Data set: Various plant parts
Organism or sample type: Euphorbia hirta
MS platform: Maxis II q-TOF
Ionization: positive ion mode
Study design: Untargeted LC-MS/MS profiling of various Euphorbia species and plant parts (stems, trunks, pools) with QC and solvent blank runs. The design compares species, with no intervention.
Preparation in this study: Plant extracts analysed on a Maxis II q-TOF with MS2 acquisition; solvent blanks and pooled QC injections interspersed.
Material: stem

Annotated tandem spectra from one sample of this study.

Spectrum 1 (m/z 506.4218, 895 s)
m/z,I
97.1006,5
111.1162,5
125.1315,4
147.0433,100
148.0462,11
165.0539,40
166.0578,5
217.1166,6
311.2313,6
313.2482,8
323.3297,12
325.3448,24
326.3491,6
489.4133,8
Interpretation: Ion C31H56NO4+, likely [M+NH4]+ of C31H52O4; structure open. Confidence 0.99.
Fragment ions: 325.3448 = C22H45O+; 323.3297 = C22H43O+; 165.0539 = C9H9O3+; 147.0433 = C9H7O2+; 125.1315 = C9H17+; 111.1162 = C8H15+; 97.1006 = C7H13+

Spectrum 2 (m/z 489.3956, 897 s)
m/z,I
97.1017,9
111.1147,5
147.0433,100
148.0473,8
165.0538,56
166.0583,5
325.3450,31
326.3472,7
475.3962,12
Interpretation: Ion formula C31H53O4+; adduct and structure open. Confidence 0.97.
Fragment ions: 325.3450 = C22H45O+; 165.0538 = C9H9O3+; 147.0433 = C9H7O2+; 97.1017 = C7H13+

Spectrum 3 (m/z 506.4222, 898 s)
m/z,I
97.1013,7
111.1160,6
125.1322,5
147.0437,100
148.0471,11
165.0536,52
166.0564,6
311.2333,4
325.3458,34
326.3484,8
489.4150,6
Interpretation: Ion C31H56NO4+, likely [M+NH4]+ of C31H52O4; structure open. Confidence 0.99.
Fragment ions: 325.3458 = C22H45O+; 165.0536 = C9H9O3+; 147.0437 = C9H7O2+; 125.1322 = C9H17+; 111.1160 = C8H15+; 97.1013 = C7H13+

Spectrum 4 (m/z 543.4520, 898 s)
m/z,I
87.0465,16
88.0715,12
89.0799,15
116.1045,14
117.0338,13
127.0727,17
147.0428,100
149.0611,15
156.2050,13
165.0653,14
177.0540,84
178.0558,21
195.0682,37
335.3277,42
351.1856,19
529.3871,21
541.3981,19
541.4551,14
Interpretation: No confident match or formula.

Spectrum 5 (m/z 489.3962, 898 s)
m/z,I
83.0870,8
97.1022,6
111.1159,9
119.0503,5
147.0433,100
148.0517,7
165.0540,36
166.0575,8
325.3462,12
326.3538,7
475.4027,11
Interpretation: Ion formula C31H53O4+; adduct and structure open. Confidence 0.97.
Fragment ions: 325.3462 = C22H45O+; 165.0540 = C9H9O3+; 147.0433 = C9H7O2+; 111.1159 = C8H15+

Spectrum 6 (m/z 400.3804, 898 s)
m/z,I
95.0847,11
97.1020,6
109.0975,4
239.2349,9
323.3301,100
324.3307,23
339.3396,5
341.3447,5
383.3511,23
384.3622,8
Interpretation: Ion C24H50NO3+, likely [M+NH4]+ of C24H46O3; structure open. Class: Fatty Acyls. Confidence 0.96.
Fragment ions: 383.3511 = C24H47O3+ loss of NH3; 323.3301 = C22H43O+ loss of C2H7NO2; 239.2349 = C16H31O+; 97.1020 = C7H13+; 95.0847 = C7H11+

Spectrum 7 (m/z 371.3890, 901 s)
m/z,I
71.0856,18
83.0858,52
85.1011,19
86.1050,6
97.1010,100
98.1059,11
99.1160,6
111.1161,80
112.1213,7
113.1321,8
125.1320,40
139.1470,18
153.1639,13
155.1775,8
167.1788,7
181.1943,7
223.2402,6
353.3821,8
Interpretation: Ion C24H51O2+, likely [M+H]+ of C24H50O2; structure open. Class: Fatty Acyls. Confidence 0.96.
Fragment ions: 181.1943 = C13H25+; 167.1788 = C12H23+; 153.1639 = C11H21+; 139.1470 = C10H19+; 125.1320 = C9H17+; 113.1321 = C8H17+; 111.1161 = C8H15+; 99.1160 = C7H15+; 97.1010 = C7H13+; 85.1011 = C6H13+; 83.0858 = C6H11+; 71.0856 = C5H11+
Chance of each structure for C24H50O2 [M+H]+: 1,24-Tetracosanediol, OCCCCCCCCCCCCCCCCCCCCCCCCO (0.07); tetracosane-1,14-diol, CCCCCCCCCCC(O)CCCCCCCCCCCCCO (0.06); tetracosane-1,15-diol, CCCCCCCCCC(O)CCCCCCCCCCCCCCO (0.04); tetracosane-1,12-diol, CCCCCCCCCCCCC(O)CCCCCCCCCCCO (0.04); tetracosane-1,19-diol, CCCCCC(O)CCCCCCCCCCCCCCCCCCO (0.03); not listed (0.76)

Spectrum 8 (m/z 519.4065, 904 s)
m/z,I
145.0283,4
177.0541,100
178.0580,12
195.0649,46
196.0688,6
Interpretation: Ion formula C32H55O5+; adduct and structure open. Class: Cinnamic acids and derivatives. Confidence 0.96.
Fragment ions: 195.0649 = C10H11O4+; 177.0541 = C10H9O3+; 145.0283 = C9H5O2+

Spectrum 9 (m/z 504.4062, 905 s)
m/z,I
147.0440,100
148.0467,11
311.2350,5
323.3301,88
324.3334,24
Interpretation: Ion C31H54NO4+, likely [M+NH4]+ of C31H50O4; structure open. Confidence 0.95.
Fragment ions: 323.3301 = C22H43O+; 147.0440 = C9H7O2+

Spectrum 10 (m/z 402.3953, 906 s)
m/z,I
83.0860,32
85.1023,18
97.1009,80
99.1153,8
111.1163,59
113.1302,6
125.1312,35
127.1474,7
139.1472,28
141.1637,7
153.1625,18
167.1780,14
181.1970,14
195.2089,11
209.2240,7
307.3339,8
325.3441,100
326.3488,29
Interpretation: Ion C24H52NO3+, likely [M+NH4]+ of C24H48O3; structure open. Confidence 0.99.
Fragment ions: 325.3441 = C22H45O+ loss of C2H7NO2; 307.3339 = C22H43+ loss of C2H9NO3; 195.2089 = C14H27+; 167.1780 = C12H23+; 153.1625 = C11H21+; 141.1637 = C10H21+; 139.1472 = C10H19+; 127.1474 = C9H19+; 125.1312 = C9H17+; 111.1163 = C8H15+; 99.1153 = C7H15+; 97.1009 = C7H13+; 83.0860 = C6H11+

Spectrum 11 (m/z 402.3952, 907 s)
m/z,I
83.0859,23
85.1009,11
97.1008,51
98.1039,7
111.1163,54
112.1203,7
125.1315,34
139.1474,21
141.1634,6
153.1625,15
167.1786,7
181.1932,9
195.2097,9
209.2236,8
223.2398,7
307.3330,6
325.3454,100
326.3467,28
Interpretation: Ion C24H52NO3+, likely [M+NH4]+ of C24H48O3; structure open. Confidence 0.99.
Fragment ions: 325.3454 = C22H45O+ loss of C2H7NO2; 307.3330 = C22H43+ loss of C2H9NO3; 195.2097 = C14H27+; 181.1932 = C13H25+; 167.1786 = C12H23+; 153.1625 = C11H21+; 141.1634 = C10H21+; 139.1474 = C10H19+; 125.1315 = C9H17+; 111.1163 = C8H15+; 97.1008 = C7H13+; 85.1009 = C6H13+; 83.0859 = C6H11+

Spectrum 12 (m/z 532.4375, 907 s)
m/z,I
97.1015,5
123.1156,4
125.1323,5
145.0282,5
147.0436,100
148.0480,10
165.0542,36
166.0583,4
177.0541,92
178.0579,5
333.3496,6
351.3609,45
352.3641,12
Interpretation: Ion C33H58NO4+, likely [M+NH4]+ of C33H54O4; structure open. Class: Cinnamic acids and derivatives. Confidence 0.95.
Fragment ions: 351.3609 = C24H47O+; 333.3496 = C24H45+; 177.0541 = C10H9O3+; 165.0542 = C9H9O3+; 147.0436 = C9H7O2+; 145.0282 = C9H5O2+; 125.1323 = C9H17+; 123.1156 = C9H15+; 97.1015 = C7H13+

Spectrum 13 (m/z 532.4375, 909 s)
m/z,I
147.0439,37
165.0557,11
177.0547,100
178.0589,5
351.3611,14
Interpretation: Ion C33H58NO4+, likely [M+NH4]+ of C33H54O4; structure open. Class: Cinnamic acids and derivatives. Confidence 0.92.
Fragment ions: 351.3611 = C24H47O+; 177.0547 = C10H9O3+; 165.0557 = C12H7N+•; 147.0439 = C9H7O2+

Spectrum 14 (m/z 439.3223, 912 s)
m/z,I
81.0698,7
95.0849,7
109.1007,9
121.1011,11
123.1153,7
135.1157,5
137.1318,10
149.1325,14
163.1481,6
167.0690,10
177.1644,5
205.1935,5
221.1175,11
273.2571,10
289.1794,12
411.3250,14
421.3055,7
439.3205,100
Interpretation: Ion formula C29H43O3+; adduct and structure open. Confidence 1.00.
Fragment ions: 439.3205 = precursor; 411.3250 = C28H43O2+ loss of CO; 289.1794 = C18H25O3+; 273.2571 = C20H33+; 221.1175 = C13H17O3+; 205.1935 = C15H25+; 177.1644 = C13H21+; 167.0690 = C9H11O3+; 163.1481 = C12H19+; 137.1318 = C10H17+; 135.1157 = C10H15+; 123.1153 = C9H15+; 121.1011 = C9H13+; 109.1007 = C8H13+; 95.0849 = C7H11+; 81.0698 = C6H9+
Chance of each structure for C29H42O3 [M+H]+: CC(C)=CCCC(C)=CCCC(C)=CCCC1(C)CCc2c(C=O)c(O)c(C)c(C)c2O1 (0.17); CC(C)=CCCC(C)=CCCC(C)=CCCC1(C)CCc2c(C)c(OC=O)cc(C)c2O1 (0.03); CC(C)=CCCC(C)=CCCC(C)=CCCC1(C)CCc2c(C)c(O)c(C=O)c(C)c2O1 (0.03); not listed (0.77)

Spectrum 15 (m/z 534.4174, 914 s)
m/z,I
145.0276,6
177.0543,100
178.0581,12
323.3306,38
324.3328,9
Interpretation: Ion C32H56NO5+, likely [M+NH4]+ of C32H52O5; structure open. Class: Cinnamic acids and derivatives. Confidence 0.98.
Fragment ions: 323.3306 = C22H43O+; 177.0543 = C10H9O3+; 145.0276 = C9H5O2+

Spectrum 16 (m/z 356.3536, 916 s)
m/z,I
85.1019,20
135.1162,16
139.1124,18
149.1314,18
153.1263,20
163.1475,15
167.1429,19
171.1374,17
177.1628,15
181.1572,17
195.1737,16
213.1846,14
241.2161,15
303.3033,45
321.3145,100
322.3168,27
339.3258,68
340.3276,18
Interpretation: Tentative composition C22H46NO2+. Confidence 0.88.
Fragment ions: 339.3258 = C22H43O2+ loss of NH3; 321.3145 = C22H41O+ loss of H2O + NH3; 303.3033 = C22H39+ loss of 2 H2O + NH3; 241.2161 = C15H29O2+; 213.1846 = C13H25O2+; 195.1737 = C13H23O+; 181.1572 = C12H21O+; 177.1628 = C13H21+; 171.1374 = C10H19O2+; 167.1429 = C11H19O+; 163.1475 = C12H19+; 153.1263 = C10H17O+; 139.1124 = C9H15O+; 135.1162 = C10H15+; 85.1019 = C6H13+

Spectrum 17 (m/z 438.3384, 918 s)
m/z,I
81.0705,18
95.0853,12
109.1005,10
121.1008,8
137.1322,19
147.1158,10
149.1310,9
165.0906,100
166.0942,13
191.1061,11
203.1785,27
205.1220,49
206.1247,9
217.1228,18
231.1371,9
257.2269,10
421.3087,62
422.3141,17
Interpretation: Tentative composition C29H44NO2+. Confidence 0.51.
Fragment ions: 421.3087 = C29H41O2+ loss of NH3; 257.2269 = C19H29+; 231.1371 = C15H19O2+; 217.1228 = C14H17O2+; 205.1220 = C13H17O2+; 203.1785 = C15H23+; 191.1061 = C12H15O2+; 165.0906 = C10H13O2+; 147.1158 = C11H15+; 137.1322 = C10H17+; 121.1008 = C9H13+; 109.1005 = C8H13+; 95.0853 = C7H11+; 81.0705 = C6H9+

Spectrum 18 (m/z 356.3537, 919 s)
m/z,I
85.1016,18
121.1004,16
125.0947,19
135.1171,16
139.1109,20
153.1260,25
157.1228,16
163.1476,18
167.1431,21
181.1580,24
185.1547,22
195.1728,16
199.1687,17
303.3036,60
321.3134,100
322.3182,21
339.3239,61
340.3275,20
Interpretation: Tentative composition C22H46NO2+. Confidence 0.88.
Fragment ions: 339.3239 = C22H43O2+ loss of NH3; 321.3134 = C22H41O+ loss of H2O + NH3; 303.3036 = C22H39+ loss of 2 H2O + NH3; 199.1687 = C12H23O2+; 195.1728 = C13H23O+; 181.1580 = C12H21O+; 167.1431 = C11H19O+; 163.1476 = C12H19+; 157.1228 = C9H17O2+; 153.1260 = C10H17O+; 139.1109 = C9H15O+; 135.1171 = C10H15+; 125.0947 = C8H13O+; 121.1004 = C9H13+; 85.1016 = C6H13+

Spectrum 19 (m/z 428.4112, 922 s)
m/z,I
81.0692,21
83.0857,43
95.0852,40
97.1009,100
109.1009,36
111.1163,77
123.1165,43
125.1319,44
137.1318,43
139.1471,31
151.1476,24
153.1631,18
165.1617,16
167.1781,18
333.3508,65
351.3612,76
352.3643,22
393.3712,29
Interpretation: Ion C26H54NO3+, likely [M+NH4]+ of C26H50O3; structure open. Confidence 0.99.
Fragment ions: 393.3712 = C26H49O2+ loss of H2O + NH3; 351.3612 = C24H47O+ loss of C2H7NO2; 333.3508 = C24H45+ loss of C2H9NO3; 167.1781 = C12H23+; 153.1631 = C11H21+; 151.1476 = C11H19+; 139.1471 = C10H19+; 137.1318 = C10H17+; 125.1319 = C9H17+; 123.1165 = C9H15+; 111.1163 = C8H15+; 109.1009 = C8H13+; 97.1009 = C7H13+; 95.0852 = C7H11+; 83.0857 = C6H11+; 81.0692 = C6H9+

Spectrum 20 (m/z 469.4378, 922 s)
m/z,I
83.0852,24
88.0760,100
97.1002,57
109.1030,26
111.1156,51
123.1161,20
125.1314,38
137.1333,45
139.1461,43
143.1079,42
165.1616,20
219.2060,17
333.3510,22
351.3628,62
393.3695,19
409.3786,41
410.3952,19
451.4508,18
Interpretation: Ion formula C28H57N2O3+; adduct and structure open. This ion alone may not settle the call. Confidence 0.94.
Fragment ions: 410.3952 = C26H52NO2+ loss of C2H5NO; 409.3786 = C25H49N2O2+ loss of C3H8O; 393.3695 = C26H49O2+ loss of C2H8N2O; 351.3628 = C24H47O+; 333.3510 = C24H45+; 219.2060 = C11H27N2O2+; 125.1314 = C9H17+; 123.1161 = C9H15+; 111.1156 = C8H15+; 97.1002 = C7H13+; 88.0760 = C4H10NO+; 83.0852 = C6H11+
